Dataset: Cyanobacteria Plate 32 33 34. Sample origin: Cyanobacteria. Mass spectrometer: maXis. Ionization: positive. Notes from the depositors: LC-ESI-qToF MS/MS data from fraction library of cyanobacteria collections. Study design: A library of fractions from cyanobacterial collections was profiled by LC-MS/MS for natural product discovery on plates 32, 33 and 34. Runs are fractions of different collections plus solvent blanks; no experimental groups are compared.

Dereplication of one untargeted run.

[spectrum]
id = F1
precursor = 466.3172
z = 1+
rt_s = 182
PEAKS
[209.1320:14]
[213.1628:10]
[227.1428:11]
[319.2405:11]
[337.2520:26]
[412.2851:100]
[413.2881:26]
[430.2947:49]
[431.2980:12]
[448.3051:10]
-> Putatively glycocholic acid (C26H43NO6, [M+H]+): CC(CCC(O)=NCC(=O)O)C1CCC2C3C(O)CC4CC(O)CCC4(C)C3CC(O)C12C.
Peaks:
m/z 209.1320 C16H17+
m/z 213.1628 C16H21+
m/z 227.1428 C16H19O+
m/z 319.2405 C24H31+
m/z 337.2520 C24H33O+
m/z 412.2851 C26H38NO3+ loss of 3 H2O
m/z 430.2947 C26H40NO4+ loss of 2 H2O
m/z 448.3051 C26H42NO5+ loss of H2O

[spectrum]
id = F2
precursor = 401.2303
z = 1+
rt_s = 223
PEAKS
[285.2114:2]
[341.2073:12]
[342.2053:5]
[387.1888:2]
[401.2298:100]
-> The ion is C22H34NaO5+. Estimated probability 0.96.
Peaks:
m/z 341.2073 C20H30NaO3+ loss of C2H4O2
m/z 401.2298 precursor
Structure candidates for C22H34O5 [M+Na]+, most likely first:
43% vitexilactone, CC(=O)OC1CC(C)C(O)(CCC2=CC(=O)OC2)C2(C)CCCC(C)(C)C12
5% CC(=O)OC1CC(C)C(O)(CCC2C=COC2=O)C2(C)CCCC(C)(C)C12
4% CC(=O)OC1CC(C)C2(CCC3(CCOC3=O)O2)C2(C)CCCC(C)(C)C12
48% not listed

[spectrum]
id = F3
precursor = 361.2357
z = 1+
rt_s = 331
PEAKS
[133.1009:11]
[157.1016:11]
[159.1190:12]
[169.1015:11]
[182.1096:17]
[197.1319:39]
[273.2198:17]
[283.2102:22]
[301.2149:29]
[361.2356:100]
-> The ion is C22H33O4+. Estimated probability 1.00.
Peaks:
m/z 133.1009 C10H13+
m/z 157.1016 C12H13+
m/z 169.1015 C13H13+
m/z 182.1096 C14H14+•
m/z 197.1319 C15H17+
m/z 273.2198 C19H29O+ loss of C3H4O3
m/z 301.2149 C20H29O2+ loss of C2H4O2
m/z 361.2356 precursor

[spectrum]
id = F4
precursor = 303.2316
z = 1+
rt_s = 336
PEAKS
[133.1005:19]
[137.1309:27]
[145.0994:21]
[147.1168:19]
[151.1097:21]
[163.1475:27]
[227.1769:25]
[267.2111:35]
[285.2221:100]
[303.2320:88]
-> The ion is C20H31O2+. Estimated probability 1.00.
Peaks:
m/z 133.1005 C10H13+
m/z 147.1168 C11H15+
m/z 163.1475 C12H19+
m/z 267.2111 C20H27+ loss of 2 H2O
m/z 285.2221 C20H29O+ loss of H2O
m/z 303.2320 precursor

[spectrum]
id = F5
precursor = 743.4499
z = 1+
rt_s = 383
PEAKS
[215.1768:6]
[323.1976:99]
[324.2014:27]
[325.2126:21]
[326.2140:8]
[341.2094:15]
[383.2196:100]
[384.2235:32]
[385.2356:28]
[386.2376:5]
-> The ion is C44H64NaO8+. Estimated probability 0.96.
Peaks:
m/z 323.1976 C20H28NaO2+
m/z 325.2126 C20H30NaO2+

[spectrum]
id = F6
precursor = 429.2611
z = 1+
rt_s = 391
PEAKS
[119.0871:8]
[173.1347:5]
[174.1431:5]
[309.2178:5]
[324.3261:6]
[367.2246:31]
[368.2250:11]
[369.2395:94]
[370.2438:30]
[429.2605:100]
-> C24H38NaO5+; most likely C24H38O5 as [M+Na]+. No structure assigned. Estimated probability 0.94.
Peaks:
m/z 309.2178 C20H30NaO+
m/z 369.2395 C22H34NaO3+ loss of C2H4O2
m/z 429.2605 precursor

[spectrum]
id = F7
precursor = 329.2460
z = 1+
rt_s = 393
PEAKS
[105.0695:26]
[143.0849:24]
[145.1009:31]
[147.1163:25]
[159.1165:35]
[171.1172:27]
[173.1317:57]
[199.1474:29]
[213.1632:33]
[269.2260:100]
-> The ion is C22H33O2+. Estimated probability 1.00.
Peaks:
m/z 105.0695 C8H9+
m/z 143.0849 C11H11+
m/z 145.1009 C11H13+
m/z 147.1163 C11H15+
m/z 159.1165 C12H15+
m/z 171.1172 C13H15+
m/z 173.1317 C13H17+
m/z 199.1474 C15H19+
m/z 213.1632 C16H21+
m/z 269.2260 C20H29+ loss of C2H4O2

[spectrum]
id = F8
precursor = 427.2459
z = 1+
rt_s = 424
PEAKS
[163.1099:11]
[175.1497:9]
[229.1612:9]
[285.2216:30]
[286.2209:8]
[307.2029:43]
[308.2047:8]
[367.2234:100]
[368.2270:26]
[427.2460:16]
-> C24H36NaO5+; most likely C24H36O5 as [M+Na]+. No structure assigned. Likely class: Prenol lipids. Estimated probability 0.96.
Peaks:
m/z 163.1099 C9H16NaO+
m/z 285.2216 C20H29O+
m/z 307.2029 C20H28NaO+
m/z 367.2234 C22H32NaO3+ loss of C2H4O2
m/z 427.2460 precursor

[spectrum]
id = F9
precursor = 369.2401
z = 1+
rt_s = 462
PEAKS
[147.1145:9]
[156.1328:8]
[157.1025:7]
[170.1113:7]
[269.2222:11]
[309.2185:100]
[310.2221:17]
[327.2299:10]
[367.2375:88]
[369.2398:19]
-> C22H34NaO3+; most likely C22H34O3 as [M+Na]+. No structure assigned. Likely class: Prenol lipids. Estimated probability 0.96.
Peaks:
m/z 309.2185 C20H30NaO+ loss of C2H4O2
m/z 327.2299 C20H32NaO2+ loss of C2H2O
Structure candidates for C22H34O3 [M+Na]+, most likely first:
11% C=C1CCC=C(C)CC(OC(C)=O)C2=C(C(C)(C)O)CCC2(C)CC1
89% not listed

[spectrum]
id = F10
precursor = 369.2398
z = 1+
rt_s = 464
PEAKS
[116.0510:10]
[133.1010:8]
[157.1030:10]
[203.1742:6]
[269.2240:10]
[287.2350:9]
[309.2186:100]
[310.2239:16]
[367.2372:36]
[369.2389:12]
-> C22H34NaO3+; most likely C22H34O3 as [M+Na]+. No structure assigned. Likely class: Prenol lipids. Estimated probability 0.96.
Peaks:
m/z 133.1010 C10H13+
m/z 309.2186 C20H30NaO+ loss of C2H4O2
Structure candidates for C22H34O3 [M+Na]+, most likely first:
11% C=C1CCC=C(C)CC(OC(C)=O)C2=C(C(C)(C)O)CCC2(C)CC1
89% not listed

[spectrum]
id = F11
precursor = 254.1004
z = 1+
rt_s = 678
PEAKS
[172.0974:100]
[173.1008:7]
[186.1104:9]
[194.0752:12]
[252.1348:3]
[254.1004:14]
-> C10H17NNaO5+; most likely C10H17NO5 as [M+Na]+. No structure assigned. Likely class: Carboxylic acids and derivatives. Estimated probability 0.91.
Peaks:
m/z 172.0974 C8H14NO3+ loss of C2H3NaO2
m/z 254.1004 precursor
Structure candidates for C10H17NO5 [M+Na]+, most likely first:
42% 2-[acetyl(2-acetyloxyethyl)amino]ethyl acetate, CC(=O)OCCN(CCOC(C)=O)C(C)=O
4% (2-acetamido-3-acetyloxybutyl) acetate, CC(=O)NC(COC(C)=O)C(C)OC(C)=O
3% CC(=O)OCC(COC(C)=O)N(C)C(C)=O (in silico)
51% not listed

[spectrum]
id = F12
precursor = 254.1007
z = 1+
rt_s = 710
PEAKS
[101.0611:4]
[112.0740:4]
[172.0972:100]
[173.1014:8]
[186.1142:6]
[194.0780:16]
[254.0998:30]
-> C10H17NNaO5+; most likely C10H17NO5 as [M+Na]+. No structure assigned. Likely class: Carboxylic acids and derivatives. Estimated probability 0.91.
Peaks:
m/z 172.0972 C8H14NO3+ loss of C2H3NaO2
m/z 194.0780 C8H13NNaO3+ loss of C2H4O2
m/z 254.0998 precursor
Structure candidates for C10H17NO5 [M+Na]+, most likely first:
42% 2-[acetyl(2-acetyloxyethyl)amino]ethyl acetate, CC(=O)OCCN(CCOC(C)=O)C(C)=O
4% (2-acetamido-3-acetyloxybutyl) acetate, CC(=O)NC(COC(C)=O)C(C)OC(C)=O
3% CC(=O)OCC(COC(C)=O)N(C)C(C)=O (in silico)
51% not listed

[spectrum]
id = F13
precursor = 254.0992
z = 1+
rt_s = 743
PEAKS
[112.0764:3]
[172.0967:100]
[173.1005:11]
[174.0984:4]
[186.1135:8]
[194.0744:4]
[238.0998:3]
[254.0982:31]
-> C10H17NNaO5+; most likely C10H17NO5 as [M+Na]+. No structure assigned. Likely class: Carboxylic acids and derivatives. Estimated probability 0.91.
Peaks:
m/z 172.0967 C8H14NO3+ loss of C2H3NaO2
m/z 186.1135 C9H16NO3+ loss of CHNaO2
m/z 254.0982 precursor
Structure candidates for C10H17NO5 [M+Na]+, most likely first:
42% 2-[acetyl(2-acetyloxyethyl)amino]ethyl acetate, CC(=O)OCCN(CCOC(C)=O)C(C)=O
4% (2-acetamido-3-acetyloxybutyl) acetate, CC(=O)NC(COC(C)=O)C(C)OC(C)=O
3% CC(=O)OCC(COC(C)=O)N(C)C(C)=O (in silico)
51% not listed
